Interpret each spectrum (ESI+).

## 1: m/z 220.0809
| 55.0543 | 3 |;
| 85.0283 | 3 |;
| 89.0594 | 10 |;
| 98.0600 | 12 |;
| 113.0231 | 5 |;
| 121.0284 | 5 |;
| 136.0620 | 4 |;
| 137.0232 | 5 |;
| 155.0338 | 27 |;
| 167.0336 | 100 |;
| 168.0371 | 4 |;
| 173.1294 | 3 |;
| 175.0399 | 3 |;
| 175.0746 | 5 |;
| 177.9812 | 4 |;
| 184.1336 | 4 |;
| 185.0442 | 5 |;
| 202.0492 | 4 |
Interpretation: C8H14NO6+; most likely C8H10O6 as [M+NH4]+. No structure assigned. Confidence 0.96. RT 103 s.
Peaks:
  89.0594 = C4H9O2+
  113.0231 = C5H5O3+
  121.0284 = C7H5O2+ (loss of CH9NO4)
  137.0232 = C7H5O3+ (loss of CH9NO3)
  155.0338 = C7H7O4+ (loss of CH7NO2)
  167.0336 = C8H7O4+ (loss of 2 H2O + NH3)
  185.0442 = C8H9O5+ (loss of H2O + NH3)
Ranked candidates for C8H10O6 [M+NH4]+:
  48% 5-(1,2,3-trihydroxypropyl)furan-2-carboxylic acid, O=C(O)c1ccc(C(O)C(O)CO)o1
  10% 6-(1,2-dihydroxyethyl)oxepane-3,4,5-trione, O=C1COCC(C(O)CO)C(=O)C1=O
  6% O=C1C=C2C(O)C(CO)OC(O)C2O1
  36% none of these

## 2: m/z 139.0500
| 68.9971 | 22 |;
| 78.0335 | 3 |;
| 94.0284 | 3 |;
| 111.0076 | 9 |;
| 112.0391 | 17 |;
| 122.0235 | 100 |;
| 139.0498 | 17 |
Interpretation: Composition C6H7N2O2+; not identified further. Confidence 1.00. RT 104 s.
Peaks:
  68.9971 = C3HO2+ (loss of C3H6N2)
  112.0391 = C5H6NO2+ (loss of HCN)
  122.0235 = C6H4NO2+ (loss of NH3)
  139.0498 = C6H7N2O2+ (precursor)

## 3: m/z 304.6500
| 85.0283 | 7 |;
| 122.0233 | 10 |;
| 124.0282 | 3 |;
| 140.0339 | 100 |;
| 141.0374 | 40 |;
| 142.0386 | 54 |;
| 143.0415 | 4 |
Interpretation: Not annotated. RT 106 s.

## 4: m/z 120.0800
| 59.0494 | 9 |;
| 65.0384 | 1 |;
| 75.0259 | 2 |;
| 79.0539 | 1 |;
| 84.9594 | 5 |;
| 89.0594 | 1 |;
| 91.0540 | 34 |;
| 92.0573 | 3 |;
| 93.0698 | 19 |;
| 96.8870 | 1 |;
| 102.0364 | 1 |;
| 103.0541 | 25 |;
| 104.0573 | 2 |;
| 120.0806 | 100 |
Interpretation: Composition C8H10N+; not identified further. Confidence 1.00. RT 107 s.
Peaks:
  65.0384 = C5H5+ (loss of C3H5N)
  91.0540 = C7H7+ (loss of CH3N)
  93.0698 = C7H9+ (loss of HCN)
  103.0541 = C8H7+ (loss of NH3)
  120.0806 = C8H10N+ (precursor)

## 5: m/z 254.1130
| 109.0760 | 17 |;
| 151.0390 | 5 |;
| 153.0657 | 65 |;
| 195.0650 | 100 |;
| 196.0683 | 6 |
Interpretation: Composition C11H16N3O4+; not identified further. Confidence 0.90. RT 107 s.
Peaks:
  109.0760 = C6H9N2+
  151.0390 = C8H7O3+
  153.0657 = C7H9N2O2+
  195.0650 = C10H11O4+ (loss of CH5N3)

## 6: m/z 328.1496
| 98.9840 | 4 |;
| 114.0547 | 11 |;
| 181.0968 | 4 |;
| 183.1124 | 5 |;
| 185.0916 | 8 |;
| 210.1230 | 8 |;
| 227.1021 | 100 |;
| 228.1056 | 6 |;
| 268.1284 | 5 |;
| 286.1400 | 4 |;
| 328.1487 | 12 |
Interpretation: Composition C14H22N3O6+; not identified further. Likely class: Carboxylic acids and derivatives. Confidence 0.92. RT 108 s.
Peaks:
  114.0547 = C5H8NO2+
  181.0968 = C9H13N2O2+
  183.1124 = C9H15N2O2+
  185.0916 = C8H13N2O3+
  210.1230 = C10H16N3O2+
  227.1021 = C10H15N2O4+
  268.1284 = C12H18N3O4+ (loss of C2H4O2)
  286.1400 = C12H20N3O5+ (loss of C2H2O)
  328.1487 = C14H22N3O6+ (precursor)

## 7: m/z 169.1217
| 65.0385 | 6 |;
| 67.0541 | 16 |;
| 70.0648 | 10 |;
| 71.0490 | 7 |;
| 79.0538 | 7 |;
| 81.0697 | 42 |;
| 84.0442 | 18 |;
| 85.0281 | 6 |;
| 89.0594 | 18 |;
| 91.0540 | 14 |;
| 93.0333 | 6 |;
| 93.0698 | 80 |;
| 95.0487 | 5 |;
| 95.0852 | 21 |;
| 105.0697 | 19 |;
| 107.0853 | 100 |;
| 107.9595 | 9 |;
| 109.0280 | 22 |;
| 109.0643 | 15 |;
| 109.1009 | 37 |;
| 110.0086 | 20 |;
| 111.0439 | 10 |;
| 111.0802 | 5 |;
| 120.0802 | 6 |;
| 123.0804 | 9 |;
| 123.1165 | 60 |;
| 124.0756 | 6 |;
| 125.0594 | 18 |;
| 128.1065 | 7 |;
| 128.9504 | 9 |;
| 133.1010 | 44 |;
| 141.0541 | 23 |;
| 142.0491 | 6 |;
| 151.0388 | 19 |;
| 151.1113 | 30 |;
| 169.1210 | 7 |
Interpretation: C10H17O2+; most likely C10H16O2 as [M+H]+. No structure assigned. Confidence 0.93. RT 110 s.
Peaks:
  65.0385 = C5H5+
  67.0541 = C5H7+
  71.0490 = C4H7O+ (loss of C6H10O)
  79.0538 = C6H7+ (loss of C4H10O2)
  81.0697 = C6H9+ (loss of C4H8O2)
  85.0281 = C4H5O2+ (loss of C6H12)
  91.0540 = C7H7+ (loss of C3H10O2)
  93.0698 = C7H9+ (loss of C3H8O2)
  95.0487 = C6H7O+ (loss of C4H10O)
  95.0852 = C7H11+ (loss of C3H6O2)
  105.0697 = C8H9+ (loss of C2H8O2)
  107.0853 = C8H11+ (loss of C2H6O2)
  109.0643 = C7H9O+ (loss of C3H8O)
  109.1009 = C8H13+ (loss of C2H4O2)
  111.0439 = C6H7O2+ (loss of C4H10)
  111.0802 = C7H11O+ (loss of C3H6O)
  123.0804 = C8H11O+ (loss of C2H6O)
  123.1165 = C9H15+ (loss of CH2O2)
  125.0594 = C7H9O2+ (loss of C3H8)
  133.1010 = C10H13+ (loss of 2 H2O)
  151.1113 = C10H15O+ (loss of H2O)
  169.1210 = C10H17O2+ (precursor)

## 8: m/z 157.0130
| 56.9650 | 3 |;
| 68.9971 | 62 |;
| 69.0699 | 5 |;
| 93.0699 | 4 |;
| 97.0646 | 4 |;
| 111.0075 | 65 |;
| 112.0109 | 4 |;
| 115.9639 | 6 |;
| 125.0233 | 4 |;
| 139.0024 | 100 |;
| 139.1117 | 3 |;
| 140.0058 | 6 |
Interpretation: Composition C6H5O5+; not identified further. Possibly formed in the source. Confidence 1.00. RT 112 s.
Peaks:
  68.9971 = C3HO2+ (loss of C3H4O3)
  111.0075 = C5H3O3+ (loss of CH2O2)

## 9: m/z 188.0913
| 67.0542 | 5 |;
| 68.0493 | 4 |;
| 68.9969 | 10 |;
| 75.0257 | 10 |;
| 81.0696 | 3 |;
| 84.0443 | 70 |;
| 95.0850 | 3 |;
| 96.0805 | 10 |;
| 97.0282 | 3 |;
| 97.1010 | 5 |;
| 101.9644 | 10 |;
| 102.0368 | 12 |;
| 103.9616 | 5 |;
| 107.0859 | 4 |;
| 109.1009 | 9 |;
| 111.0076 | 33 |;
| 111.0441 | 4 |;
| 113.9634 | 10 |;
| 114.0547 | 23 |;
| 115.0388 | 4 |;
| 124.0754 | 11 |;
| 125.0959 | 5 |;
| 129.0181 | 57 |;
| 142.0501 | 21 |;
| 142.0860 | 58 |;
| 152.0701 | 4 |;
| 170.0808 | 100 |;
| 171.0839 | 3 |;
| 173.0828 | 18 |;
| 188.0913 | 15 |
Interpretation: C8H14NO4+; most likely C8H13NO4 as [M+H]+. No structure assigned. Likely class: Carboxylic acids and derivatives. Confidence 0.86. RT 114 s.
Peaks:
  67.0542 = C5H7+
  68.9969 = C3HO2+
  84.0443 = C4H6NO+
  96.0805 = C6H10N+ (loss of C2H4O4)
  97.1010 = C7H13+ (loss of CHNO4)
  111.0076 = C5H3O3+ (loss of C3H11NO)
  114.0547 = C5H8NO2+ (loss of C3H6O2)
  115.0388 = C5H7O3+ (loss of C3H7NO)
  124.0754 = C7H10NO+ (loss of CH2O2 + H2O)
  129.0181 = C5H5O4+ (loss of C3H9N)
  142.0501 = C6H8NO3+ (loss of C2H6O)
  142.0860 = C7H12NO2+ (loss of CH2O2)
  170.0808 = C8H12NO3+ (loss of H2O)
  188.0913 = C8H14NO4+ (precursor)

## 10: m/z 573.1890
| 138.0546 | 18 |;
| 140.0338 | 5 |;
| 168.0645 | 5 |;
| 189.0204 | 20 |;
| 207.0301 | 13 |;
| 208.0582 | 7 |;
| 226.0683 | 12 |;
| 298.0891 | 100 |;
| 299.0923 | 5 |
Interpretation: C22H34N2NaO14+; most likely C11H17NO7 as [2M+Na]+. No structure assigned. This ion alone may not settle the call. Confidence 0.92. RT 117 s.
Peaks:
  138.0546 = C7H8NO2+
  140.0338 = C6H6NO3+
  168.0645 = C8H10NO3+
  207.0301 = C10H7O5+
  226.0683 = C8H13NNaO5+

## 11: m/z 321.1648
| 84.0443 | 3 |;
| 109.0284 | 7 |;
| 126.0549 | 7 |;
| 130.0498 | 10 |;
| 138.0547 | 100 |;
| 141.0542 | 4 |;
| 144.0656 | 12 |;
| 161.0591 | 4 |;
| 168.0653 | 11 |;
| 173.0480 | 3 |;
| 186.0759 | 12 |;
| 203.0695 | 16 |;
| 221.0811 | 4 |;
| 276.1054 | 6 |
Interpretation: Composition C13H25N2O7+; not identified further. Likely class: Organooxygen compounds. Confidence 1.00. RT 119 s.
Peaks:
  109.0284 = C6H5O2+
  126.0549 = C6H8NO2+
  130.0498 = C5H8NO3+
  138.0547 = C7H8NO2+
  141.0542 = C7H9O3+
  144.0656 = C6H10NO3+
  161.0591 = C10H9O2+
  168.0653 = C8H10NO3+
  186.0759 = C8H12NO4+
  203.0695 = C12H11O3+
  221.0811 = C12H13O4+
  276.1054 = C11H18NO7+ (loss of C2H7N)

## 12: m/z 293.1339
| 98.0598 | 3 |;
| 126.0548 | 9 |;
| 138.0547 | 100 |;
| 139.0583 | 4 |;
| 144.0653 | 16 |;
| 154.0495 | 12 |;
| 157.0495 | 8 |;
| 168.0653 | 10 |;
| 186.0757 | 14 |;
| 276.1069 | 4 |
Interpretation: Composition C11H21N2O7+; not identified further. Likely class: Organooxygen compounds. Confidence 0.97. RT 120 s.
Peaks:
  126.0548 = C6H8NO2+
  138.0547 = C7H8NO2+
  144.0653 = C6H10NO3+
  154.0495 = C7H8NO3+
  157.0495 = C7H9O4+
  168.0653 = C8H10NO3+
  186.0757 = C8H12NO4+
  276.1069 = C11H18NO7+ (loss of NH3)
Ranked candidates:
  31% CC(O)=NC1C2OCC(O2)C(O)C1OC(C)C(=O)O as [M+NH4]+
  17% CC(=O)NC1C(O)OC(CO)C(O)C1OC(C)C(N)=O as [M+H]+
  14% C=CC(=O)N(C(C)=O)C1C(O)OC(CO)C(O)C1O as [M+NH4]+
  7% C=CC(=O)OC1OC(CO)C(O)C(O)C1NC(C)=O as [M+NH4]+
  31% none of these

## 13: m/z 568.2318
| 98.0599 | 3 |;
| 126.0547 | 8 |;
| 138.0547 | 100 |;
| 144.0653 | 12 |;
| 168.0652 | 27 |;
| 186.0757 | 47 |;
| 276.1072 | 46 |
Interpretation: Composition C22H38N3O14+; not identified further. Likely class: Organooxygen compounds. Confidence 0.93. RT 120 s.
Peaks:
  126.0547 = C6H8NO2+
  138.0547 = C7H8NO2+
  144.0653 = C6H10NO3+
  168.0652 = C8H10NO3+
  186.0757 = C8H12NO4+
  276.1072 = C11H18NO7+

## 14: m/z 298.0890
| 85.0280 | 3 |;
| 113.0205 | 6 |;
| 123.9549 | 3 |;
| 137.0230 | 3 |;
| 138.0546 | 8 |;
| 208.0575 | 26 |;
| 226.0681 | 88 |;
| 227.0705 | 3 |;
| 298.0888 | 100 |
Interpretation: C11H17NNaO7+; most likely C11H17NO7 as [M+Na]+. No structure assigned. Confidence 0.98. RT 121 s.
Peaks:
  113.0205 = C3H6NaO3+
  138.0546 = C7H8NO2+
  208.0575 = C8H11NNaO4+ (loss of C3H6O3)
  226.0681 = C8H13NNaO5+ (loss of C3H4O2)
  298.0888 = C11H17NNaO7+ (precursor)
Ranked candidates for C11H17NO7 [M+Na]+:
  48% CC(O)=NC1C2OCC(O2)C(O)C1OC(C)C(=O)O
  5% CC(=O)NC1C2COC(O2)C(O)C1OC(C)C(=O)O
  47% none of these

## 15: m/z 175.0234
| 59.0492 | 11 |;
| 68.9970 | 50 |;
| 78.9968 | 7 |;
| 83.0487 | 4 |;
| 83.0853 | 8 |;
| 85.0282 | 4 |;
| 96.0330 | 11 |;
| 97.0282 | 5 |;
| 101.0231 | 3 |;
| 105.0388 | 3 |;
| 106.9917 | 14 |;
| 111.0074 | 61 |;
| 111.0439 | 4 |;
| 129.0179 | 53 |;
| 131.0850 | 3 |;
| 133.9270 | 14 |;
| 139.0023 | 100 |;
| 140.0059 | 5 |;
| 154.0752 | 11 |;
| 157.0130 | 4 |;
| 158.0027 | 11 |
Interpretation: Composition C6H7O6+; not identified further. Likely class: Carboxylic acids and derivatives. Confidence 1.00. RT 123 s.
Peaks:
  59.0492 = C3H7O+
  68.9970 = C3HO2+
  97.0282 = C5H5O2+ (loss of CH2O4)
  111.0074 = C5H3O3+ (loss of CH2O2 + H2O)
  129.0179 = C5H5O4+ (loss of CH2O2)
  157.0130 = C6H5O5+ (loss of H2O)
Ranked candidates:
  29% Citric acid, O=C(O)CC(O)(CC(=O)O)C(=O)O as [M+H-H2O]+
  17% 3,4-dihydroxyhexa-2,4-dienedioic acid, O=C(O)C=C(O)C(O)=CC(=O)O as [M+H]+
  15% Aconitic acid, O=C(O)C=C(CC(=O)O)C(=O)O as [M+H]+
  39% none of these

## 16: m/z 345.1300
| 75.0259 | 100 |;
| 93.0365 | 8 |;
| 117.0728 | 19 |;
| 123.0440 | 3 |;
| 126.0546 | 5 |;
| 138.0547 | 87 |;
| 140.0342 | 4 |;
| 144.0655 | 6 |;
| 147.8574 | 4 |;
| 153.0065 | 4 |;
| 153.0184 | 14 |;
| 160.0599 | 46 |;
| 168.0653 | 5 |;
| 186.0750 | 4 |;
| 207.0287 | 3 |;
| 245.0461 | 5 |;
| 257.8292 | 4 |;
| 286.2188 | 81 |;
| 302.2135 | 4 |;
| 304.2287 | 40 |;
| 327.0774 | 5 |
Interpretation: Unknown. RT 124 s.

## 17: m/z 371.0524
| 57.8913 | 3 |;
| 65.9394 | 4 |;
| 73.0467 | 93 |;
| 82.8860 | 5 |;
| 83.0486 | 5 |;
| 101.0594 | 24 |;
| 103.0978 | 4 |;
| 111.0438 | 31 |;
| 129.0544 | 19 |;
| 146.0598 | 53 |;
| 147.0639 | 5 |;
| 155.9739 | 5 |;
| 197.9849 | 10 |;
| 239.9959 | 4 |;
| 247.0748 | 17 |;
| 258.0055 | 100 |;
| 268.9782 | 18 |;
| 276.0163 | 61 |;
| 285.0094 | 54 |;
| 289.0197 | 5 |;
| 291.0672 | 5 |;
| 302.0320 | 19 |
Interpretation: Not annotated. RT 124 s.

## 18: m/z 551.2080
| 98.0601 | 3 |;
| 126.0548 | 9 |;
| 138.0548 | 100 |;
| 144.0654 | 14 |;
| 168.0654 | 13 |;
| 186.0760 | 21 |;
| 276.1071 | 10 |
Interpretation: Composition C22H35N2O14+; not identified further. Confidence 0.94. RT 127 s.
Peaks:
  126.0548 = C6H8NO2+
  138.0548 = C7H8NO2+
  144.0654 = C6H10NO3+
  168.0654 = C8H10NO3+
  186.0760 = C8H12NO4+
  276.1071 = C11H18NO7+
Ranked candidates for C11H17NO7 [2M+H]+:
  30% CC(O)=NC1C2OCC(O2)C(O)C1OC(C)C(=O)O
  9% CC(=O)NC1C2COC(O2)C(O)C1OC(C)C(=O)O
  4% C=CC(=O)N(C(C)=O)C1C(O)OC(CO)C(O)C1O
  4% C=CC(=O)OC1OC(CO)C(O)C(O)C1NC(C)=O
  53% none of these

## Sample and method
Listed for the study as a whole: Bacteria, Fungi
Instrument: Q Exactive Plus
Preparation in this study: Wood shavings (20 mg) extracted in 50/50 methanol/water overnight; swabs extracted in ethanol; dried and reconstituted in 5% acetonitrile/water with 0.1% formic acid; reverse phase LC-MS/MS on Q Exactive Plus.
Study design: Thirty wood species were naturally inoculated, wetted and held at high humidity to study how wood extractive chemistry relates to microbial growth. Wood shavings and surface swab extracts were profiled by reverse phase LC-MS/MS.
Extract: 50% methanol soak
Method: reverse phase LC-MS/MS, Q Exactive Plus
Material: wood shavings extract
Dataset: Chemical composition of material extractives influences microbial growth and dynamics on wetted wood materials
Keywords: metabolomics, built environment, wood
